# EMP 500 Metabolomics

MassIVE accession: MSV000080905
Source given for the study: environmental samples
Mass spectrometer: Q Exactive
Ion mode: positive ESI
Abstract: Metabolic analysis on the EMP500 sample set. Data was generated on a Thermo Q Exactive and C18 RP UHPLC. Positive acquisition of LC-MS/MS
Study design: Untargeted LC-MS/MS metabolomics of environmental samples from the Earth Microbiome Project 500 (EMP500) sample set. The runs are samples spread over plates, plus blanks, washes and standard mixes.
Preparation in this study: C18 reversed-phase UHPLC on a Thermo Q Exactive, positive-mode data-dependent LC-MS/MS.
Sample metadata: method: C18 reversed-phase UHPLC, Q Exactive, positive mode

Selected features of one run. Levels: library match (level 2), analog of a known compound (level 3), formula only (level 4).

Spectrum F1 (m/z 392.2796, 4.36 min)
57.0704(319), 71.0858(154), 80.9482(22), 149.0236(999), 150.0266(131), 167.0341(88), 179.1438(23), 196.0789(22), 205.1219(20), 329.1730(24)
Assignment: The ion is C23H38NO4+. Likely class: Benzene and substituted derivatives. Estimated probability 0.98.
Fragment ions: 167.0341 C8H7O4+; 149.0236 C8H5O3+; 71.0858 C5H11+; 57.0704 C4H9+

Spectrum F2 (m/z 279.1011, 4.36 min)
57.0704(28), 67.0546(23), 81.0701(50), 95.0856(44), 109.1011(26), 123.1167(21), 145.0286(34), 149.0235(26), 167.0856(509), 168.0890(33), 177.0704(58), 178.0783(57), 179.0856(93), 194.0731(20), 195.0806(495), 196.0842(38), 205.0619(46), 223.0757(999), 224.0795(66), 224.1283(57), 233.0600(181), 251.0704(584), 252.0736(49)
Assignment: Ion C18H15O3+, likely [M+H]+ of C18H14O3; structure open. Estimated probability 0.96.
Fragment ions: 251.0704 C16H11O3+ (loss of C2H4); 233.0600 C16H9O2+ (loss of C2H6O); 223.0757 C15H11O2+ (loss of C3H4O); 195.0806 C14H11O+ (loss of C4H4O2); 179.0856 C14H11+ (loss of C4H4O3); 177.0704 C14H9+ (loss of C4H6O3); 167.0856 C13H11+ (loss of C5H4O3); 81.0701 C6H9+ (loss of C12H6O3)
Possible structures for C18H14O3 [M+H]+ (probability): 2-ethoxy-3-phenylnaphthalene-1,4-dione, CCOC1=C(c2ccccc2)C(=O)c2ccccc2C1=O, p=34%; 2-ethoxy-6-phenylnaphthalene-1,4-dione, CCOC1=CC(=O)c2cc(-c3ccccc3)ccc2C1=O, p=12%; 2-(4-ethoxyphenyl)naphthalene-1,4-dione, CCOc1ccc(C2=CC(=O)c3ccccc3C2=O)cc1, p=5%; 2-ethoxy-5-phenylnaphthalene-1,4-dione, CCOC1=CC(=O)c2c(cccc2-c2ccccc2)C1=O, p=3%; other, p=46%

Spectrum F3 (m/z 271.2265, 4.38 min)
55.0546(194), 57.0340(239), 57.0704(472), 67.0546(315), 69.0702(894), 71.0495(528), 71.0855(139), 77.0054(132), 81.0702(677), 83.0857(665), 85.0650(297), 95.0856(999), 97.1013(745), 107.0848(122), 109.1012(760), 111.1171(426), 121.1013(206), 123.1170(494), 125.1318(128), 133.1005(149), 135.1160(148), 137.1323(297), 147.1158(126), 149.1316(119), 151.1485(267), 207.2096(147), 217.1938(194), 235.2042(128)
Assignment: The ion is C16H31O3+. Estimated probability 0.97.
Fragment ions: 151.1485 C11H19+ (loss of C5H12O3); 137.1323 C10H17+ (loss of C6H14O3); 135.1160 C10H15+ (loss of C6H16O3); 133.1005 C10H13+ (loss of C6H18O3); 125.1318 C9H17+ (loss of C7H14O3); 123.1170 C9H15+ (loss of C7H16O3); 121.1013 C9H13+ (loss of C7H18O3); 111.1171 C8H15+ (loss of C8H16O3); 109.1012 C8H13+ (loss of C8H18O3); 107.0848 C8H11+ (loss of C8H20O3); 97.1013 C7H13+ (loss of C9H18O3); 95.0856 C7H11+ (loss of C9H20O3); 85.0650 C5H9O+ (loss of C11H22O2); 83.0857 C6H11+ (loss of C10H20O3); 81.0702 C6H9+ (loss of C10H22O3); 71.0855 C5H11+; 71.0495 C4H7O+; 69.0702 C5H9+; 67.0546 C5H7+; 57.0704 C4H9+; 57.0340 C3H5O+; 55.0546 C4H7+

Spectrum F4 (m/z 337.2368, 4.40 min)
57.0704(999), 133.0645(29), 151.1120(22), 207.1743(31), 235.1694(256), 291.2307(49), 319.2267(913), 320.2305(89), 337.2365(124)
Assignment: Ion C20H33O4+, likely [M+H]+ of C20H32O4; structure open. Estimated probability 0.97.
Fragment ions: 337.2365 C20H33O4+ precursor; 319.2267 C20H31O3+ (loss of H2O); 291.2307 C19H31O2+ (loss of CH2O2); 235.1694 C15H23O2+ (loss of C5H10O2); 57.0704 C4H9+

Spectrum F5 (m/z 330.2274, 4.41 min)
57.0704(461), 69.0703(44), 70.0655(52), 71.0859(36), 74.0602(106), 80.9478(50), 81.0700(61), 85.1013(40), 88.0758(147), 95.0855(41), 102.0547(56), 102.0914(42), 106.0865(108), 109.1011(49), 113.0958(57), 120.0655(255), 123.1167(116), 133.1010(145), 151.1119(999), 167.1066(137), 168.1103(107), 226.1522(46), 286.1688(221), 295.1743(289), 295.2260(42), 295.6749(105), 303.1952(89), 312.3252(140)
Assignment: The ion is C17H32NO5+. Estimated probability 0.92.
Fragment ions: 167.1066 C10H15O2+ (loss of C7H17NO3); 151.1119 C10H15O+ (loss of C7H17NO4); 133.1010 C10H13+ (loss of C7H19NO5); 123.1167 C9H15+; 113.0958 C7H13O+; 109.1011 C8H13+; 95.0855 C7H11+; 81.0700 C6H9+; 69.0703 C5H9+; 57.0704 C4H9+

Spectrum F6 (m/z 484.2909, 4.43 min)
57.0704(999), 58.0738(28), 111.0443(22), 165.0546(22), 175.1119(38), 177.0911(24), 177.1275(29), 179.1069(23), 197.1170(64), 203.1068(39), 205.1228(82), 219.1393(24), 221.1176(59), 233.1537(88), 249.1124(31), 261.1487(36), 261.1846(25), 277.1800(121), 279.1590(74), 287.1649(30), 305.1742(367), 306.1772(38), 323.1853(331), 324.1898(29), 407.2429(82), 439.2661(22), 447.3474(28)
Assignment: Ion C25H42NO8+, likely [M+NH4]+ of C25H38O8; structure open. Estimated probability 0.99.
Fragment ions: 407.2429 C23H35O6+ (loss of C2H7NO2); 323.1853 C18H27O5+ (loss of C7H15NO3); 305.1742 C18H25O4+ (loss of C7H17NO4); 279.1590 C16H23O4+; 277.1800 C17H25O3+; 233.1537 C15H21O2+; 221.1176 C13H17O3+; 205.1228 C13H17O2+; 197.1170 C11H17O3+; 57.0704 C4H9+

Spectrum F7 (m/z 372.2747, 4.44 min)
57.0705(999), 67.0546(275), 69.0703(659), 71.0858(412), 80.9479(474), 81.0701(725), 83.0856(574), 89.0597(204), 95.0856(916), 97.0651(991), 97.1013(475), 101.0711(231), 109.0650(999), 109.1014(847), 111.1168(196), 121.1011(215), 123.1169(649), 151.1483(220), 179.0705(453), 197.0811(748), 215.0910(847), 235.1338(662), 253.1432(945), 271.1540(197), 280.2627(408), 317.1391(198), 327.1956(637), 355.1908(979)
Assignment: The ion is C20H38NO5+. Estimated probability 0.93.
Fragment ions: 280.2627 C18H34NO+ (loss of C2H4O4); 271.1540 C14H23O5+ (loss of C6H15N); 215.0910 C10H15O5+ (loss of C10H23N); 197.0811 C10H13O4+ (loss of C10H25NO); 179.0705 C10H11O3+ (loss of C10H27NO2); 151.1483 C11H19+; 123.1169 C9H15+; 121.1011 C9H13+; 111.1168 C8H15+; 109.1014 C8H13+; 109.0650 C7H9O+; 97.1013 C7H13+; 97.0651 C6H9O+; 95.0856 C7H11+; 83.0856 C6H11+; 81.0701 C6H9+; 71.0858 C5H11+; 69.0703 C5H9+; 67.0546 C5H7+; 57.0705 C4H9+

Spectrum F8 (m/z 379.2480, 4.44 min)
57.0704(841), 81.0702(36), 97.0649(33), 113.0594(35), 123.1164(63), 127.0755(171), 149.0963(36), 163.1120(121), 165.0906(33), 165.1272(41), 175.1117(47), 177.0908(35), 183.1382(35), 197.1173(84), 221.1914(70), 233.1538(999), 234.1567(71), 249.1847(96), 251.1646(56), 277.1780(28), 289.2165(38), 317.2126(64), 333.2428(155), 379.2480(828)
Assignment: The ion is C22H35O5+. Estimated probability 0.99.
Fragment ions: 379.2480 C22H35O5+ precursor; 333.2428 C21H33O3+ (loss of CH2O2); 317.2126 C20H29O3+ (loss of C2H6O2); 251.1646 C15H23O3+ (loss of C7H12O2); 249.1847 C16H25O2+ (loss of C6H10O3); 233.1538 C15H21O2+ (loss of C7H14O3); 221.1914 C15H25O+ (loss of C7H10O4); 197.1173 C11H17O3+ (loss of C11H18O2); 175.1117 C12H15O+; 165.1272 C11H17O+; 163.1120 C11H15O+; 127.0755 C7H11O2+; 123.1164 C9H15+; 57.0704 C4H9+

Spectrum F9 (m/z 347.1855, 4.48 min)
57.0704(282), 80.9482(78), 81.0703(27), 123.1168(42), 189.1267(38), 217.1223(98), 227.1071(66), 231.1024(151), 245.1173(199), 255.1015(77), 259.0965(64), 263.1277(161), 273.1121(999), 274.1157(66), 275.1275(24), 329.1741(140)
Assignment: The ion is C20H27O5+. Estimated probability 1.00.
Fragment ions: 329.1741 C20H25O4+ (loss of H2O); 273.1121 C16H17O4+ (loss of C4H10O); 263.1277 C15H19O4+ (loss of C5H8O); 259.0965 C15H15O4+ (loss of C5H12O); 245.1173 C15H17O3+ (loss of C5H10O2); 231.1024 C14H15O3+ (loss of C6H12O2); 227.1071 C15H15O2+ (loss of C5H12O3); 217.1223 C14H17O2+ (loss of C6H10O3); 123.1168 C9H15+; 57.0704 C4H9+

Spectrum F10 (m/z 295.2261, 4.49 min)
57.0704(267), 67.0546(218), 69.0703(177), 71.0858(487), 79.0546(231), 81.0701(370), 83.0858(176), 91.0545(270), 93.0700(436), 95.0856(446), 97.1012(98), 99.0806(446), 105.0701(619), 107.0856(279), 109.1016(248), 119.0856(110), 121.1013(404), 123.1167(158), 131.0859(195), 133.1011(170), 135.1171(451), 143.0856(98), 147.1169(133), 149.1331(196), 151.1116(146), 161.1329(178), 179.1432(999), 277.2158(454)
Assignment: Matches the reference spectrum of FA 18:3;O: C18H30O3, ion [M+H]+. Compound class: fatty acid.
Fragment ions: 277.2158 C18H29O2+ (loss of H2O); 179.1432 C12H19O+ (loss of C6H12O2); 161.1329 C12H17+ (loss of C6H14O3); 151.1116 C10H15O+ (loss of C8H16O2); 149.1331 C11H17+ (loss of C7H14O3); 147.1169 C11H15+ (loss of C7H16O3); 135.1171 C10H15+ (loss of C8H16O3); 133.1011 C10H13+ (loss of C8H18O3); 131.0859 C10H11+ (loss of C8H20O3); 123.1167 C9H15+ (loss of C9H16O3); 121.1013 C9H13+ (loss of C9H18O3); 119.0856 C9H11+ (loss of C9H20O3); 109.1016 C8H13+ (loss of C10H18O3); 107.0856 C8H11+ (loss of C10H20O3); 105.0701 C8H9+ (loss of C10H22O3); 99.0806 C6H11O+ (loss of C12H20O2); 97.1012 C7H13+ (loss of C11H18O3); 95.0856 C7H11+; 93.0700 C7H9+; 91.0545 C7H7+; 83.0858 C6H11+; 81.0701 C6H9+; 79.0546 C6H7+; 71.0858 C5H11+; 69.0703 C5H9+; 67.0546 C5H7+

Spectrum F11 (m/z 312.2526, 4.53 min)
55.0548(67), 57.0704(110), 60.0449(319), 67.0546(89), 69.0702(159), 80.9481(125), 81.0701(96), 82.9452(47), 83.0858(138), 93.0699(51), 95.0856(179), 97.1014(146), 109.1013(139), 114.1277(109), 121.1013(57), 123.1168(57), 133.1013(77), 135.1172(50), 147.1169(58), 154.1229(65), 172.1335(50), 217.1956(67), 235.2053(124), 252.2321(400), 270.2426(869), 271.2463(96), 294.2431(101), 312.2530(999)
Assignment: The ion is C18H34NO3+. Estimated probability 0.99.
Fragment ions: 312.2530 C18H34NO3+ precursor; 294.2431 C18H32NO2+ (loss of H2O); 270.2426 C16H32NO2+ (loss of C2H2O); 252.2321 C16H30NO+ (loss of C2H4O2); 235.2053 C16H27O+ (loss of C2H7NO2); 217.1956 C16H25+ (loss of C2H9NO3); 172.1335 C9H18NO2+ (loss of C9H16O); 154.1229 C9H16NO+ (loss of C9H18O2); 147.1169 C11H15+ (loss of C7H19NO3); 135.1172 C10H15+ (loss of C8H19NO3); 133.1013 C10H13+ (loss of C8H21NO3); 123.1168 C9H15+ (loss of C9H19NO3); 121.1013 C9H13+ (loss of C9H21NO3); 114.1277 C7H16N+ (loss of C11H18O3); 109.1013 C8H13+; 97.1014 C7H13+; 95.0856 C7H11+; 93.0699 C7H9+; 83.0858 C6H11+; 81.0701 C6H9+; 69.0702 C5H9+; 67.0546 C5H7+; 60.0449 C2H6NO+; 57.0704 C4H9+; 55.0548 C4H7+

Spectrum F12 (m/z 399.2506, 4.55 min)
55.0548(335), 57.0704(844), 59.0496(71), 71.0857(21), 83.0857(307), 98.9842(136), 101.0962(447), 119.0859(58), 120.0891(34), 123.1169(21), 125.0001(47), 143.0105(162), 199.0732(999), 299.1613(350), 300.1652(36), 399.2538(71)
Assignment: Best structure, with high confidence: Tri(butoxyethyl)phosphate, CCCCOCCOP(=O)(OCCOCCCC)OCCOCCCC (C18H39O7P, [M+H]+). Likely class: Organic phosphoric acids and derivatives. Estimated probability 0.97.
Fragment ions: 399.2538 C18H40O7P+ precursor; 299.1613 C12H28O6P+ (loss of C6H12O); 199.0732 C6H16O5P+; 143.0105 C2H8O5P+; 125.0001 C2H6O4P+; 119.0859 C9H11+; 101.0962 C6H13O+; 98.9842 H4O4P+; 83.0857 C6H11+; 59.0496 C3H7O+; 57.0704 C4H9+; 55.0548 C4H7+
Possible structures for C18H39O7P [M+H]+ (probability): Tri(butoxyethyl)phosphate, CCCCOCCOP(=O)(OCCOCCCC)OCCOCCCC, p=97%; other, p=3%
